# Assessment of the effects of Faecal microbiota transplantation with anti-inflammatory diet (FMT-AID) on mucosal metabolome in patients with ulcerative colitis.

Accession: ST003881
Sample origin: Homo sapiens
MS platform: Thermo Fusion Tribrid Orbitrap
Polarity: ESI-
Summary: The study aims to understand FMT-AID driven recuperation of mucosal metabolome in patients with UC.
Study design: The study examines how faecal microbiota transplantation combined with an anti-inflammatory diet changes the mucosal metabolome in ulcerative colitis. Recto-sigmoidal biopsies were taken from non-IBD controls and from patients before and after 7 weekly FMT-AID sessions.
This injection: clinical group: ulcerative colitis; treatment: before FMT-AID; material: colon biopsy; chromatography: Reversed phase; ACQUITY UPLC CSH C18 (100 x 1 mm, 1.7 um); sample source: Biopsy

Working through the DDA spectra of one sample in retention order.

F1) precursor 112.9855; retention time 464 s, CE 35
56.0723 = 118, 66.0313 = 125, 68.9952 = 1000 <CF3- (CO2 lost)>, 69.0315 = 112, 84.9901 = 235 <CF3O- (CO lost)>, 112.9848 = 277 <C2F3O2- precursor>
Result: Composition C2F3O2-; not identified further. Likely class: Carboxylic acids and derivatives. Confidence 0.97.

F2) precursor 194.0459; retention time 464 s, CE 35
107.0370 = 819 <C6H5NO-•>, 108.0448 = 77 <C6H6NO- (C3H2O3 lost)>, 120.0660 = 35, 148.0606 = 61, 150.0551 = 1000 <C8H8NO2- (CO2 lost)>, 194.0448 = 293 <C9H8NO4- precursor>
Result: C9H9NO4, seen as [M-H]-; assigned to N-Acetyl Mesalazine, CC(=O)Nc1ccc(O)c(C(=O)O)c1. Likely class: Benzene and substituted derivatives. Confidence 0.96.
Possible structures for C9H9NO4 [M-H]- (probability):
  N-Acetyl Mesalazine, CC(=O)Nc1ccc(O)c(C(=O)O)c1 (0.96)
  not listed (0.04)

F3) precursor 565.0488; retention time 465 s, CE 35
78.9585 = 525 <O3P->, 96.9690 = 275 <H2O4P->, 111.0191 = 84 <C4H3N2O2->, 158.9246 = 117, 211.0003 = 85 <C5H8O7P->, 241.0106 = 164 <C6H10O8P->, 272.9555 = 89 <C5H7O9P2->, 323.0270 = 1000 <C9H12N2O9P->, 384.9827 = 63 <C9H11N2O11P2->, 565.0452 = 683 <C15H23N2O17P2- precursor>
Result: Level 2: Uridine diphosphate glucose | C15H24N2O17P2 | [M-H]- | O=c1nc(O)ccn1C1OC(COP(=O)(O)OP(=O)(O)OC2OC(CO)C(O)C(O)C2O)C(O)C1O A positional isomer or stereoisomer could give the same spectrum. Belongs to Pyrimidine nucleotides.

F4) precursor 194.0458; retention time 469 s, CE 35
107.0370 = 854 <C6H5NO-•>, 108.0448 = 79 <C6H6NO- (C3H2O3 lost)>, 120.0658 = 49, 148.0606 = 55, 150.0552 = 1000 <C8H8NO2- (CO2 lost)>, 194.0448 = 265 <C9H8NO4- precursor>
Result: C9H9NO4, seen as [M-H]-; assigned to N-Acetyl Mesalazine, CC(=O)Nc1ccc(O)c(C(=O)O)c1. Likely class: Benzene and substituted derivatives. Confidence 0.96.
Possible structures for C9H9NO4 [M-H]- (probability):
  N-Acetyl Mesalazine, CC(=O)Nc1ccc(O)c(C(=O)O)c1 (0.96)
  not listed (0.04)

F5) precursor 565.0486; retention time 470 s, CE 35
78.9585 = 482 <O3P->, 96.9690 = 262 <H2O4P->, 158.9245 = 111, 211.0002 = 100 <C5H8O7P->, 241.0108 = 115 <C6H10O8P->, 272.9559 = 81, 320.9767 = 70 <C6H11O11P2->, 323.0270 = 1000 <C9H12N2O9P->, 384.9819 = 90 <C9H11N2O11P2->, 565.0453 = 644 <C15H23N2O17P2- precursor>
Result: Neutral formula C15H24N2O17P2 ([M-H]-); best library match Uridine diphosphate glucose, SMILES OC1C(OP(=O)(O)OP(=O)(O)OCC2OC(n3ccc(O)nc3=O)C(O)C2O)OC(CO)C(O)C1O. No standard was run, so an isomer is possible. Compound class: Nucleosides, nucleotides, and analogues > Pyrimidine nucleotides.

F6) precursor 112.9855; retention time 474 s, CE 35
66.9799 = 141, 68.9952 = 1000 <CF3- (CO2 lost)>, 84.9900 = 328 <CF3O- (CO lost)>, 112.9846 = 263 <C2F3O2- precursor>
Result: Composition C2F3O2-; not identified further. Likely class: Carboxylic acids and derivatives. Confidence 0.92.

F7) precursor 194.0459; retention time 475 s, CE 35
51.0520 = 27, 70.0292 = 58 <C3H4NO->, 107.0370 = 870 <C6H5NO-•>, 108.0446 = 87 <C6H6NO- (C3H2O3 lost)>, 120.0658 = 221, 148.0606 = 242, 150.0011 = 44, 150.0552 = 1000 <C8H8NO2- (CO2 lost)>, 194.0447 = 287 <C9H8NO4- precursor>
Result: C9H9NO4, seen as [M-H]-; assigned to N-Acetyl Mesalazine, CC(=O)Nc1ccc(O)c(C(=O)O)c1. Likely class: Benzene and substituted derivatives. Confidence 0.94.
Possible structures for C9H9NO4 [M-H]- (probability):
  N-Acetyl Mesalazine, CC(=O)Nc1ccc(O)c(C(=O)O)c1 (0.94)
  not listed (0.06)

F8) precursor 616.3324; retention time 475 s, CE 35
210.1236 = 232 <C10H16N3O2->, 226.1548 = 59 <C11H20N3O2->, 228.1342 = 202 <C10H18N3O3->, 499.2864 = 178 <C22H39N6O7->, 525.2657 = 266 <C23H37N6O8- (C3H9NO2 lost)>, 542.2918 = 91 <C23H40N7O8- (C3H6O2 lost)>, 572.3021 = 62 <C24H42N7O9- (C2H4O lost)>, 586.3167 = 56 <C25H44N7O9- (CH2O lost)>, 599.3021 = 57 <C26H43N6O10- (NH3 lost)>, 616.3286 = 1000 <C26H46N7O10- precursor>
Result: Composition C26H46N7O10-; not identified further. Likely class: Carboxylic acids and derivatives. Confidence 0.99.

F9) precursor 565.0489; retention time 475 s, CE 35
78.9584 = 469 <O3P->, 96.9689 = 252 <H2O4P->, 158.9244 = 128, 211.0003 = 95 <C5H8O7P->, 241.0109 = 147 <C6H10O8P->, 272.9553 = 77 <C5H7O9P2->, 280.0214 = 74 <C8H11NO8P->, 323.0270 = 1000 <C9H12N2O9P->, 384.9830 = 92 <C9H11N2O11P2->, 565.0449 = 660 <C15H23N2O17P2- precursor>
Result: Neutral formula C15H24N2O17P2 ([M-H]-); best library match Uridine diphosphate glucose, SMILES O=c1nc(O)ccn1C1OC(COP(=O)(O)OP(=O)(O)OC2OC(CO)C(O)C(O)C2O)C(O)C1O. A positional isomer or stereoisomer could give the same spectrum. Belongs to Nucleosides, nucleotides, and analogues / Pyrimidine nucleotides.

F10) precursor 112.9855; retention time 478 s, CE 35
68.9952 = 1000 <CF3- (CO2 lost)>, 84.9900 = 391 <CF3O- (CO lost)>, 109.1312 = 122, 112.9846 = 402 <C2F3O2- precursor>
Result: Composition C2F3O2-; not identified further. Confidence 0.93.

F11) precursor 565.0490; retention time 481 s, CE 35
78.9585 = 496 <O3P->, 96.9690 = 269 <H2O4P->, 111.0190 = 61 <C4H3N2O2->, 158.9245 = 127, 211.0001 = 88 <C5H8O7P->, 241.0109 = 124 <C6H10O8P->, 272.9560 = 87, 323.0269 = 1000 <C9H12N2O9P->, 384.9820 = 85 <C9H11N2O11P2->, 565.0451 = 652 <C15H23N2O17P2- precursor>
Result: [M-H]- of Uridine diphosphate glucose (C15H24N2O17P2); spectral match. O=c1nc(O)ccn1C1OC(COP(=O)(O)OP(=O)(O)OC2OC(CO)C(O)C(O)C2O)C(O)C1O Regioisomers cannot be ruled out by MS2. (Nucleosides, nucleotides, and analogues / Pyrimidine nucleotides)

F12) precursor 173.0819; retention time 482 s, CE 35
83.0496 = 122 <C5H7O- (C3H6O3 lost)>, 83.9977 = 87, 93.0340 = 1000 <C6H5O- (C2H8O3 lost)>, 104.9531 = 105, 111.0771 = 102, 111.0808 = 803 <C7H11O- (CH2O3 lost)>, 128.8772 = 932, 129.0911 = 180 <C7H13O2- (CO2 lost)>, 154.9464 = 120, 173.0809 = 567 <C8H13O4- precursor>
Result: Composition C8H13O4-; not identified further. Confidence 0.95.
Possible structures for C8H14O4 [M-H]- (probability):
  Suberic acid, O=C(O)CCCCCCC(=O)O (0.13)
  not listed (0.87)

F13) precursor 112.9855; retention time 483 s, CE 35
54.9262 = 120, 60.8967 = 121, 68.9952 = 1000 <CF3- (CO2 lost)>, 84.9900 = 420 <CF3O- (CO lost)>, 112.9848 = 302 <C2F3O2- precursor>
Result: Composition C2F3O2-; not identified further. Confidence 0.92.

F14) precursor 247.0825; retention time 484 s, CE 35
75.0079 = 233 <C2H3O3->, 87.0445 = 1000 <C4H7O2->, 111.0079 = 646 <C5H3O3->, 116.9278 = 991, 157.0494 = 622 <C7H9O4- (C3H6O3 lost)>, 159.0289 = 263 <C6H7O5- (C4H8O2 lost)>, 172.8846 = 234, 183.0285 = 440 <C8H7O5- (C2H8O2 lost)>, 200.8791 = 481, 217.7445 = 227
Result: Likely formula C10H16O7 ([M-H]-, ion C10H15O7-). Likely class: Carboxylic acids and derivatives. Confidence 0.94.
Possible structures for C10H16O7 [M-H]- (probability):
  CCOC(=O)CC(O)(CC(=O)OCC)C(=O)O (0.49)
  5-ethoxy-3-ethoxycarbonyl-3-hydroxy-5-oxopentanoic acid, CCOC(=O)CC(O)(CC(=O)O)C(=O)OCC (0.19)
  not listed (0.32)

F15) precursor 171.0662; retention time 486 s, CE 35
72.9142 = 22, 102.9561 = 100, 124.0312 = 24, 126.0394 = 23, 126.8803 = 560, 127.0757 = 1000 <C7H11O2- (CO2 lost)>, 158.8975 = 24, 171.0654 = 144 <C8H11O4- precursor>
Result: Likely formula C8H12O4 ([M-H]-, ion C8H11O4-). Confidence 0.98.
Possible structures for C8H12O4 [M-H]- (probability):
  1,4-Cyclohexanedicarboxylic acid, O=C(O)C1CCC(C(=O)O)CC1 (0.20)
  cyclohexane-1,1-dicarboxylic acid, O=C(O)C1(C(=O)O)CCCCC1 (0.07)
  1,2-Cyclohexanedicarboxylic acid, O=C(O)C1CCCCC1C(=O)O (0.06)
  1,3-Cyclohexanedicarboxylic acid, O=C(O)C1CCCC(C(=O)O)C1 (0.05)
  not listed (0.62)

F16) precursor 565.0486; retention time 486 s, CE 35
78.9585 = 501 <O3P->, 96.9690 = 316 <H2O4P->, 111.0192 = 93 <C4H3N2O2->, 158.9245 = 118, 211.0001 = 95 <C5H8O7P->, 241.0110 = 147 <C6H10O8P->, 272.9561 = 90, 323.0269 = 1000 <C9H12N2O9P->, 384.9825 = 85 <C9H11N2O11P2->, 565.0452 = 647 <C15H23N2O17P2- precursor>
Result: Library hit: Uridine diphosphate glucose; C15H24N2O17P2; [M-H]-; O=c1nc(O)ccn1C1OC(COP(=O)(O)OP(=O)(O)OC2OC(CO)C(O)C(O)C2O)C(O)C1O. Stereochemistry is not determined. Class: Pyrimidine nucleotides.

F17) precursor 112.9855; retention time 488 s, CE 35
68.9952 = 1000 <CF3- (CO2 lost)>, 70.0984 = 119, 72.9827 = 100, 84.9900 = 297 <CF3O- (CO lost)>, 99.0053 = 165, 112.9847 = 298 <C2F3O2- precursor>
Result: Composition C2F3O2-; not identified further. Likely class: Carboxylic acids and derivatives. Confidence 0.92.

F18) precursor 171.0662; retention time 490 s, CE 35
102.9561 = 36, 126.8802 = 243, 127.0757 = 1000 <C7H11O2- (CO2 lost)>, 171.0653 = 179 <C8H11O4- precursor>
Result: Likely formula C8H12O4 ([M-H]-, ion C8H11O4-). Confidence 0.98.
Possible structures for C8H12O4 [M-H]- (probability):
  1,4-Cyclohexanedicarboxylic acid, O=C(O)C1CCC(C(=O)O)CC1 (0.20)
  cyclohexane-1,1-dicarboxylic acid, O=C(O)C1(C(=O)O)CCCCC1 (0.07)
  1,2-Cyclohexanedicarboxylic acid, O=C(O)C1CCCCC1C(=O)O (0.06)
  1,3-Cyclohexanedicarboxylic acid, O=C(O)C1CCCC(C(=O)O)C1 (0.05)
  not listed (0.62)

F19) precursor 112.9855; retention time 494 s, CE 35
68.9952 = 1000 <CF3- (CO2 lost)>, 77.9754 = 112, 84.9900 = 273 <CF3O- (CO lost)>, 85.8906 = 109, 104.8779 = 99, 112.9848 = 255 <C2F3O2- precursor>
Result: Composition C2F3O2-; not identified further. Likely class: Carboxylic acids and derivatives. Confidence 0.92.

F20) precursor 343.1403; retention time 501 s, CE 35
71.0132 = 152 <C3H3O2->, 73.0289 = 87 <C3H5O2->, 85.0287 = 129 <C4H5O2->, 101.0238 = 437 <C4H5O3->, 102.9480 = 169, 146.9377 = 122, 163.0603 = 1000 <C6H11O5->, 255.0213 = 96, 281.0013 = 97, 297.1329 = 842 <C15H21O6- (CH2O2 lost)>
Result: Composition C16H23O8-; not identified further. Confidence 1.00.

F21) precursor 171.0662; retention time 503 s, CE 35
102.9559 = 59, 126.8802 = 260, 127.0757 = 1000 <C7H11O2- (CO2 lost)>, 171.0653 = 176 <C8H11O4- precursor>
Result: Likely formula C8H12O4 ([M-H]-, ion C8H11O4-). Confidence 0.98.
Possible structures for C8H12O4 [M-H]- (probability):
  1,4-Cyclohexanedicarboxylic acid, O=C(O)C1CCC(C(=O)O)CC1 (0.20)
  cyclohexane-1,1-dicarboxylic acid, O=C(O)C1(C(=O)O)CCCCC1 (0.07)
  1,2-Cyclohexanedicarboxylic acid, O=C(O)C1CCCCC1C(=O)O (0.06)
  1,3-Cyclohexanedicarboxylic acid, O=C(O)C1CCCC(C(=O)O)C1 (0.05)
  not listed (0.62)

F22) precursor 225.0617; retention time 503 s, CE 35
65.8970 = 188, 81.9425 = 229, 87.0079 = 293 <C3H3O3->, 89.0239 = 336 <C3H5O3->, 95.1016 = 236, 157.0110 = 257, 161.0442 = 257 <C6H9O5- (CH2O2 + H2O lost)>, 163.1120 = 315, 179.0552 = 1000 <C6H11O6- (CH2O2 lost)>
Result: Composition C7H13O8-; not identified further. Likely class: Organooxygen compounds. Confidence 1.00.

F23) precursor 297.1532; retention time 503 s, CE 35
89.0040 = 14, 92.9273 = 40, 101.0236 = 30 <C4H5O3->, 132.9803 = 16, 134.8973 = 14, 163.0603 = 27, 183.0111 = 407 <C8H7O3S->, 184.0191 = 45 <C8H8O3S-•>, 197.0271 = 16 <C9H9O3S->, 297.1516 = 1000 <C16H25O3S- precursor>
Result: Likely formula C16H26O3S ([M-H]-, ion C16H25O3S-). Likely class: Benzene and substituted derivatives. Confidence 0.96.
Possible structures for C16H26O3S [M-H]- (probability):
  4-decan-3-ylbenzenesulfonic acid, CCCCCCCC(CC)c1ccc(S(=O)(=O)O)cc1 (0.18)
  4-decan-2-ylbenzenesulfonic acid, CCCCCCCCC(C)c1ccc(S(=O)(=O)O)cc1 (0.07)
  4-decylbenzenesulfonic acid, CCCCCCCCCCc1ccc(S(=O)(=O)O)cc1 (0.05)
  4-decan-5-ylbenzenesulfonic acid, CCCCCC(CCCC)c1ccc(S(=O)(=O)O)cc1 (0.04)
  C10-LAS, CCCCCCC(CCC)c1ccc(S(=O)(=O)O)cc1 (0.04)
  not listed (0.62)

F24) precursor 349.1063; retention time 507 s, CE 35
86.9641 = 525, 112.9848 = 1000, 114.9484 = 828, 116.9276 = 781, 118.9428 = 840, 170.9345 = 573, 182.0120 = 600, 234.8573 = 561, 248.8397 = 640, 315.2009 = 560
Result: Unassigned.

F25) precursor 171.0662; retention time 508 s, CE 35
73.9811 = 44, 78.9582 = 52, 85.0898 = 36, 93.0048 = 37, 102.9560 = 165, 126.8803 = 640, 127.0757 = 1000 <C7H11O2- (CO2 lost)>, 135.0560 = 40, 135.9631 = 39, 171.0651 = 170 <C8H11O4- precursor>
Result: Likely formula C8H12O4 ([M-H]-, ion C8H11O4-). Confidence 0.98.
Possible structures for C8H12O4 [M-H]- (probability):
  1,4-Cyclohexanedicarboxylic acid, O=C(O)C1CCC(C(=O)O)CC1 (0.20)
  cyclohexane-1,1-dicarboxylic acid, O=C(O)C1(C(=O)O)CCCCC1 (0.07)
  1,2-Cyclohexanedicarboxylic acid, O=C(O)C1CCCCC1C(=O)O (0.06)
  1,3-Cyclohexanedicarboxylic acid, O=C(O)C1CCCC(C(=O)O)C1 (0.05)
  not listed (0.62)

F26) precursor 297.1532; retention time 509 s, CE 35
71.0132 = 18 <C3H3O2->, 92.9274 = 20, 101.0236 = 35 <C4H5O3->, 102.9560 = 14, 133.8568 = 14, 163.0603 = 36, 183.0110 = 394 <C8H7O3S->, 184.0190 = 50 <C8H8O3S-•>, 197.0266 = 23 <C9H9O3S->, 297.1515 = 1000 <C16H25O3S- precursor>
Result: Likely formula C16H26O3S ([M-H]-, ion C16H25O3S-). Likely class: Benzene and substituted derivatives. Confidence 0.96.
Possible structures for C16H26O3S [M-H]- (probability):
  4-decan-3-ylbenzenesulfonic acid, CCCCCCCC(CC)c1ccc(S(=O)(=O)O)cc1 (0.18)
  4-decan-2-ylbenzenesulfonic acid, CCCCCCCCC(C)c1ccc(S(=O)(=O)O)cc1 (0.07)
  4-decylbenzenesulfonic acid, CCCCCCCCCCc1ccc(S(=O)(=O)O)cc1 (0.05)
  4-decan-5-ylbenzenesulfonic acid, CCCCCC(CCCC)c1ccc(S(=O)(=O)O)cc1 (0.04)
  C10-LAS, CCCCCCC(CCC)c1ccc(S(=O)(=O)O)cc1 (0.04)
  not listed (0.62)

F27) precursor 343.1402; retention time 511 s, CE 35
71.0131 = 175 <C3H3O2->, 101.0237 = 687 <C4H5O3->, 102.9480 = 250, 146.9375 = 239, 149.0598 = 179 <C9H9O2->, 163.0603 = 776 <C6H11O5->, 255.0218 = 284, 255.0910 = 199, 281.0002 = 204, 297.1328 = 1000 <C15H21O6- (CH2O2 lost)>
Result: Composition C16H23O8-; not identified further. Confidence 1.00.

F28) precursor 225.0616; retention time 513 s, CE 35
63.9384 = 117, 79.0100 = 144, 87.0080 = 144 <C3H3O3->, 89.0237 = 431 <C3H5O3->, 103.9329 = 121, 138.9811 = 134, 152.1541 = 127, 179.0551 = 1000 <C6H11O6- (CH2O2 lost)>, 200.9369 = 125
Result: Composition C7H13O8-; not identified further. Confidence 1.00.

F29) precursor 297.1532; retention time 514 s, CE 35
92.9272 = 33, 101.0238 = 13, 145.0862 = 13, 149.0597 = 9, 163.0597 = 9, 183.0111 = 388 <C8H7O3S->, 184.0187 = 43 <C8H8O3S-•>, 197.0268 = 11, 253.8433 = 8, 297.1515 = 1000 <C16H25O3S- precursor>
Result: Likely formula C16H26O3S ([M-H]-, ion C16H25O3S-). Likely class: Benzene and substituted derivatives. Confidence 0.98.
Possible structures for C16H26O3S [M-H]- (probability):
  4-decan-3-ylbenzenesulfonic acid, CCCCCCCC(CC)c1ccc(S(=O)(=O)O)cc1 (0.18)
  4-decan-2-ylbenzenesulfonic acid, CCCCCCCCC(C)c1ccc(S(=O)(=O)O)cc1 (0.07)
  4-decylbenzenesulfonic acid, CCCCCCCCCCc1ccc(S(=O)(=O)O)cc1 (0.05)
  4-decan-5-ylbenzenesulfonic acid, CCCCCC(CCCC)c1ccc(S(=O)(=O)O)cc1 (0.04)
  C10-LAS, CCCCCCC(CCC)c1ccc(S(=O)(=O)O)cc1 (0.04)
  not listed (0.62)

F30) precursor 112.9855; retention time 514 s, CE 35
53.0798 = 90, 68.9952 = 1000 <CF3- (CO2 lost)>, 84.9900 = 160 <CF3O- (CO lost)>, 112.9847 = 375 <C2F3O2- precursor>
Result: Composition C2F3O2-; not identified further. Likely class: Carboxylic acids and derivatives. Confidence 0.92.

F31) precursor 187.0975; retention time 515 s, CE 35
95.0496 = 23 <C6H7O- (C3H8O3 lost)>, 97.0654 = 145 <C6H9O- (C3H6O3 lost)>, 107.0495 = 75, 118.9267 = 23, 123.0805 = 83 <C8H11O- (CH2O2 + H2O lost)>, 125.0964 = 1000 <C8H13O- (CH2O3 lost)>, 140.8859 = 21, 143.1069 = 56 <C8H15O2- (CO2 lost)>, 169.0858 = 65 <C9H13O3- (H2O lost)>, 187.0966 = 492 <C9H15O4- precursor>
Result: Azelaic acid, C9H16O4, [M-H]-, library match (level 2). SMILES C(=O)(O)CCCCCCCC(=O)O Regioisomers cannot be ruled out by MS2. Class: Fatty Acyls.

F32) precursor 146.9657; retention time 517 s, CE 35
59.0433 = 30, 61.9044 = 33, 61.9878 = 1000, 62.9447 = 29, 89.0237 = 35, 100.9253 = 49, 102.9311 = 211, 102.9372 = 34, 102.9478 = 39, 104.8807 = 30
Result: Unassigned.

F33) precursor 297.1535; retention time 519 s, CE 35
92.9274 = 18, 102.9561 = 13, 160.9751 = 14, 183.0111 = 392 <C8H7O3S->, 184.0188 = 50 <C8H8O3S-•>, 197.0266 = 14, 297.1515 = 1000 <C16H25O3S- precursor>
Result: Likely formula C16H26O3S ([M-H]-, ion C16H25O3S-). Likely class: Benzene and substituted derivatives. Confidence 0.98.
Possible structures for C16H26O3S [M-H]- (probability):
  4-decan-3-ylbenzenesulfonic acid, CCCCCCCC(CC)c1ccc(S(=O)(=O)O)cc1 (0.19)
  4-decan-2-ylbenzenesulfonic acid, CCCCCCCCC(C)c1ccc(S(=O)(=O)O)cc1 (0.07)
  4-decylbenzenesulfonic acid, CCCCCCCCCCc1ccc(S(=O)(=O)O)cc1 (0.05)
  4-decan-5-ylbenzenesulfonic acid, CCCCCC(CCCC)c1ccc(S(=O)(=O)O)cc1 (0.04)
  C10-LAS, CCCCCCC(CCC)c1ccc(S(=O)(=O)O)cc1 (0.04)
  not listed (0.61)

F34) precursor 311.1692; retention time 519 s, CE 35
116.9277 = 26, 118.9654 = 13, 146.9604 = 140, 158.9778 = 11, 170.0033 = 12, 174.9551 = 221, 183.0111 = 426 <C8H7O3S->, 184.0189 = 29, 197.0265 = 26 <C9H9O3S->, 311.1671 = 1000 <C17H27O3S- precursor>
Result: Likely formula C17H28O3S ([M-H]-, ion C17H27O3S-). Likely class: Benzene and substituted derivatives. Confidence 0.99.
Possible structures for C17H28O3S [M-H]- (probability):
  4-undecan-3-ylbenzenesulfonic acid, CCCCCCCCC(CC)c1ccc(S(=O)(=O)O)cc1 (0.12)
  4-undecan-6-ylbenzenesulfonic acid, CCCCCC(CCCCC)c1ccc(S(=O)(=O)O)cc1 (0.11)
  4-undecan-2-ylbenzenesulfonic acid, CCCCCCCCCC(C)c1ccc(S(=O)(=O)O)cc1 (0.06)
  C11-LAS, CCCCCCC(CCCC)c1ccc(S(=O)(=O)O)cc1 (0.05)
  not listed (0.66)

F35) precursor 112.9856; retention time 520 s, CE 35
68.9952 = 1000 <CF3- (CO2 lost)>, 69.0543 = 100, 71.9607 = 94, 84.9900 = 201 <CF3O- (CO lost)>, 99.0057 = 163, 112.9843 = 249 <C2F3O2- precursor>
Result: Composition C2F3O2-; not identified further. Confidence 0.97.

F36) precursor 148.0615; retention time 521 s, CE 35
70.0291 = 925 <C3H4NO- (C2H6O3 lost)>, 120.0455 = 226, 120.0657 = 1000 <C4H10NO3- (CO lost)>, 120.9980 = 207, 130.8305 = 228
Result: Composition C5H10NO4-; not identified further. Confidence 0.91.

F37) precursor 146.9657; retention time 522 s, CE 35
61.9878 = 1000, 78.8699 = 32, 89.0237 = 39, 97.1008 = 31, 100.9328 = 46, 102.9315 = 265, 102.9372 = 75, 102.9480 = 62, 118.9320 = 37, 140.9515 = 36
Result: Unknown.

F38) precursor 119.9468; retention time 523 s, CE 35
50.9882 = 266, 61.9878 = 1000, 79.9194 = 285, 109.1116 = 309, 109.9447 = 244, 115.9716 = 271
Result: Not annotated.
